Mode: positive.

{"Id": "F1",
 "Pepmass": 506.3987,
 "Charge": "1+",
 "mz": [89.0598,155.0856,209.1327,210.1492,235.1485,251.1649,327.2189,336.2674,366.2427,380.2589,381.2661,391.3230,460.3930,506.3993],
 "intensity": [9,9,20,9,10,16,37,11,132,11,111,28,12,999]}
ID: Best ion formula, uncertain: C34H52NO2+. Confidence 0.59. tR 799 s.
Peak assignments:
  m/z 155.0856 C12H11+
  m/z 209.1327 C16H17+
  m/z 210.1492 C12H20NO2+
  m/z 235.1485 C18H19+
  m/z 327.2189 C21H29NO2+•
  m/z 336.2674 C24H34N+
  m/z 366.2427 C24H32NO2+
  m/z 380.2589 C25H34NO2+
  m/z 381.2661 C25H35NO2+•
  m/z 391.3230 C28H41N+•
  m/z 460.3930 C33H50N+ loss of CH2O2
  m/z 506.3993 C34H52NO2+ precursor

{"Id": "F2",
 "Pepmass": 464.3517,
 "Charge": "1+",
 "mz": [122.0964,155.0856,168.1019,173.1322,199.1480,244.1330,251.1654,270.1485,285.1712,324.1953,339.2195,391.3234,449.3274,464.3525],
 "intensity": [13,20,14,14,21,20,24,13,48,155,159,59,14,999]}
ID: Formula C31H45NO2 ([M+H]+), rings plus double bonds: 10. No structure assigned. tR 776 s.
Peak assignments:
  m/z 122.0964 C8H12N+
  m/z 155.0856 C12H11+
  m/z 168.1019 C9H14NO2+
  m/z 173.1322 C13H17+
  m/z 199.1480 C15H19+
  m/z 244.1330 C15H18NO2+
  m/z 270.1485 C17H20NO2+
  m/z 285.1712 C18H23NO2+•
  m/z 324.1953 C21H26NO2+
  m/z 339.2195 C22H29NO2+•
  m/z 391.3234 C28H41N+•
  m/z 464.3525 C31H46NO2+ precursor

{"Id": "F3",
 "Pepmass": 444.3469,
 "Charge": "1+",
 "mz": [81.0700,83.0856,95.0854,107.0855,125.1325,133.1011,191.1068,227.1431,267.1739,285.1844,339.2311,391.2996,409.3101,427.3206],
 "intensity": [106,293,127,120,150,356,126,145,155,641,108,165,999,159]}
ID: The ion is C28H46NO3+. Confidence 0.99. tR 810 s.
Peak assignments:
  m/z 81.0700 C6H9+
  m/z 83.0856 C6H11+
  m/z 95.0854 C7H11+
  m/z 107.0855 C8H11+
  m/z 125.1325 C9H17+
  m/z 133.1011 C10H13+
  m/z 191.1068 C12H15O2+
  m/z 227.1431 C16H19O+
  m/z 285.1844 C19H25O2+
  m/z 391.2996 C28H39O+ loss of 2 H2O + NH3
  m/z 409.3101 C28H41O2+ loss of H2O + NH3
  m/z 427.3206 C28H43O3+ loss of NH3

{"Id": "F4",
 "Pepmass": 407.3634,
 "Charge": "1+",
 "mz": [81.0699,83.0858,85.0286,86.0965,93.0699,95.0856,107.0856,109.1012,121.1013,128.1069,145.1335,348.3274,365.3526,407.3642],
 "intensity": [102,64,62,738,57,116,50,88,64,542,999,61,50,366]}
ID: C25H47N2O2+; most likely C25H46N2O2 as [M+H]+. No structure assigned. Confidence 0.91. tR 808 s.
Peak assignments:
  m/z 81.0699 C6H9+
  m/z 83.0858 C6H11+
  m/z 85.0286 C4H5O2+
  m/z 86.0965 C5H12N+
  m/z 93.0699 C7H9+
  m/z 95.0856 C7H11+
  m/z 107.0856 C8H11+
  m/z 109.1012 C8H13+
  m/z 121.1013 C9H13+
  m/z 128.1069 C7H14NO+
  m/z 145.1335 C7H17N2O+
  m/z 348.3274 C23H42NO+ loss of C2H5NO
  m/z 365.3526 C23H45N2O+ loss of C2H2O
  m/z 407.3642 C25H47N2O2+ precursor

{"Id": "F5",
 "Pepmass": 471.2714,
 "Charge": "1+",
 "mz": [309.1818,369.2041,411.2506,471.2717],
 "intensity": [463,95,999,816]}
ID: The ion is C26H40NaO6+. Confidence 0.99. tR 807 s.
Ranked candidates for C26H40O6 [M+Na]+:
  CC(=O)OC1CC2CC(O)CCC2(C)C2CC(=O)C3(C)C(C(C)CCC(=O)O)CCC3C12: 0.11
  CCC(C)C(=O)OC1CC(C)CC2C=CC(C)C(CCC3CC(OC(C)=O)CC(=O)O3)C21 (in silico): 0.07
  none of these: 0.82
Peak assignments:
  m/z 309.1818 C19H26NaO2+
  m/z 369.2041 C21H30NaO4+
  m/z 411.2506 C24H36NaO4+ loss of C2H4O2
  m/z 471.2717 C26H40NaO6+ precursor

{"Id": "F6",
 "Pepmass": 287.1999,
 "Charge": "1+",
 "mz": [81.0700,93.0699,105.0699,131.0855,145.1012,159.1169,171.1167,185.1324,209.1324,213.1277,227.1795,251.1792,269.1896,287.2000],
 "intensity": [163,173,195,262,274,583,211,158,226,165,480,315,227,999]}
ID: The ion is C19H27O2+. Confidence 1.00. tR 780 s.
Peak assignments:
  m/z 81.0700 C6H9+
  m/z 93.0699 C7H9+
  m/z 105.0699 C8H9+
  m/z 131.0855 C10H11+
  m/z 145.1012 C11H13+
  m/z 159.1169 C12H15+
  m/z 171.1167 C13H15+
  m/z 185.1324 C14H17+
  m/z 209.1324 C16H17+ loss of C3H10O2
  m/z 213.1277 C15H17O+ loss of C4H10O
  m/z 227.1795 C17H23+ loss of C2H4O2
  m/z 251.1792 C19H23+ loss of 2 H2O
  m/z 269.1896 C19H25O+ loss of H2O
  m/z 287.2000 C19H27O2+ precursor

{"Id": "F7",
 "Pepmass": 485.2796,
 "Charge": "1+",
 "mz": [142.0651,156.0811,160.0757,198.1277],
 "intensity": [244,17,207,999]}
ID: The ion is C31H37N2O3+. Confidence 0.98. tR 807 s.
Peak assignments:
  m/z 142.0651 C10H8N+
  m/z 160.0757 C10H10NO+
  m/z 198.1277 C14H16N+

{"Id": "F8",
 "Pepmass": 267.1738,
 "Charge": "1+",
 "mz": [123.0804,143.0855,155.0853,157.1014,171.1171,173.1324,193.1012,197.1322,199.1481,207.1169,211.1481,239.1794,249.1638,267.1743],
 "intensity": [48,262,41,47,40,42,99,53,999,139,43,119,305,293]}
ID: The ion is C19H23O+. Confidence 1.00. tR 787 s.
Ranked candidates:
  C=C1C=CC2=CC(C)CCC2C1CCC1CC=CC(=O)O1 as [M+H-H2O]+: 0.14
  Cc1ccc2c(c1CCC1CC(O)CC(=O)O1)CCC(C)C2 as [M+H-2H2O]+: 0.05
  none of these: 0.81
Peak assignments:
  m/z 123.0804 C8H11O+
  m/z 143.0855 C11H11+
  m/z 155.0853 C12H11+
  m/z 157.1014 C12H13+
  m/z 171.1171 C13H15+ loss of C6H8O
  m/z 173.1324 C13H17+ loss of C6H6O
  m/z 193.1012 C15H13+ loss of C4H10O
  m/z 197.1322 C15H17+ loss of C4H6O
  m/z 199.1481 C15H19+ loss of C4H4O
  m/z 207.1169 C16H15+ loss of C3H8O
  m/z 211.1481 C16H19+ loss of C3H4O
  m/z 239.1794 C18H23+ loss of CO
  m/z 249.1638 C19H21+ loss of H2O
  m/z 267.1743 C19H23O+ precursor

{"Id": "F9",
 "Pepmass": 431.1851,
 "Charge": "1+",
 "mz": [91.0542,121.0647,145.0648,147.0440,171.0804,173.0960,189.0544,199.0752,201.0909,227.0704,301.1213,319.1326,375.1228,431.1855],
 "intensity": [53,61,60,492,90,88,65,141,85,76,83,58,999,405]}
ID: C27H27O5+; most likely C27H26O5 as [M+H]+. No structure assigned. Confidence 0.90. tR 798 s.
Peak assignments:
  m/z 91.0542 C7H7+
  m/z 121.0647 C8H9O+
  m/z 145.0648 C10H9O+
  m/z 147.0440 C9H7O2+
  m/z 171.0804 C12H11O+
  m/z 173.0960 C12H13O+
  m/z 189.0544 C11H9O3+
  m/z 199.0752 C13H11O2+
  m/z 201.0909 C13H13O2+
  m/z 227.0704 C14H11O3+
  m/z 301.1213 C21H17O2+
  m/z 319.1326 C21H19O3+
  m/z 375.1228 C23H19O5+ loss of C4H8
  m/z 431.1855 C27H27O5+ precursor

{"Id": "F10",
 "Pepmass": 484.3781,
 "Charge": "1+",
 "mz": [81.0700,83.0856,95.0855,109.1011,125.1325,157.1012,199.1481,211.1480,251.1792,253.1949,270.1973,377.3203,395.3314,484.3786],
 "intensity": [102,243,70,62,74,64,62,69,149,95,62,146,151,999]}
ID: Best ion formula, uncertain: C31H50NO3+. Confidence 0.89. tR 790 s.
Peak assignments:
  m/z 81.0700 C6H9+
  m/z 83.0856 C6H11+
  m/z 95.0855 C7H11+
  m/z 109.1011 C8H13+
  m/z 125.1325 C9H17+
  m/z 157.1012 C12H13+
  m/z 199.1481 C15H19+
  m/z 211.1480 C16H19+
  m/z 251.1792 C19H23+
  m/z 253.1949 C19H25+
  m/z 270.1973 C19H26O+•
  m/z 377.3203 C28H41+
  m/z 395.3314 C28H43O+ loss of C3H7NO2
  m/z 484.3786 C31H50NO3+ precursor

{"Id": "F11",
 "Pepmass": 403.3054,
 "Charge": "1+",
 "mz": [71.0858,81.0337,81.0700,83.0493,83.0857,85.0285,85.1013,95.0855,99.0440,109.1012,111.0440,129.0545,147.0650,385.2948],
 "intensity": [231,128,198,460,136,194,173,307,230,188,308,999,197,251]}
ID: C22H43O6+; most likely C22H42O6 as [M+H]+. No structure assigned. Confidence 0.72. tR 794 s.
Ranked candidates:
  Span 40, CCCCCCCCCCCCCCCC(=O)OCC(O)C1OCC(O)C1O as [M+H]+: 0.28
  CCCCCCCCCCCCCCCC(=O)OC(CO)C(O)C(O)C(O)CO as [M+H-H2O]+: 0.18
  CCCCCCCCCCCCCCCC(=O)OC(C(O)CO)C(O)C(O)CO as [M+H-H2O]+: 0.18
  2,3,4,5,6-pentahydroxyhexyl hexadecanoate, CCCCCCCCCCCCCCCC(=O)OCC(O)C(O)C(O)C(O)CO as [M+H-H2O]+: 0.10
  none of these: 0.26
Peak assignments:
  m/z 71.0858 C5H11+
  m/z 81.0337 C5H5O+
  m/z 81.0700 C6H9+
  m/z 83.0493 C5H7O+
  m/z 83.0857 C6H11+
  m/z 85.0285 C4H5O2+
  m/z 85.1013 C6H13+
  m/z 95.0855 C7H11+
  m/z 99.0440 C5H7O2+
  m/z 109.1012 C8H13+
  m/z 111.0440 C6H7O2+
  m/z 129.0545 C6H9O3+
  m/z 147.0650 C6H11O4+
  m/z 385.2948 C22H41O5+ loss of H2O

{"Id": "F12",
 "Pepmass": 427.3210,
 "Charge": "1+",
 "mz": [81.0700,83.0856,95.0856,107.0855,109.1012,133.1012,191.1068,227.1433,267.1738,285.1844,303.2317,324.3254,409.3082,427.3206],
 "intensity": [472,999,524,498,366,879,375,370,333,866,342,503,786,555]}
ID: The ion is C28H43O3+. Confidence 1.00. tR 809 s.
Peak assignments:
  m/z 81.0700 C6H9+
  m/z 83.0856 C6H11+
  m/z 95.0856 C7H11+
  m/z 107.0855 C8H11+
  m/z 109.1012 C8H13+
  m/z 133.1012 C10H13+
  m/z 191.1068 C12H15O2+
  m/z 227.1433 C16H19O+
  m/z 267.1738 C19H23O+
  m/z 285.1844 C19H25O2+
  m/z 303.2317 C20H31O2+
  m/z 427.3206 C28H43O3+ precursor

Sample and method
Sample origin: Ampelomyces
MS platform: Q Exactive
Study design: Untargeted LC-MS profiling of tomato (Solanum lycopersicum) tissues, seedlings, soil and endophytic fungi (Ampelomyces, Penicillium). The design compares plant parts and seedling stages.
Material: fungal Mycelia
Method: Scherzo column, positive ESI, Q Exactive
Extract: methanol-water (1:1)
Study: Tomato Endophyte Positive Mode
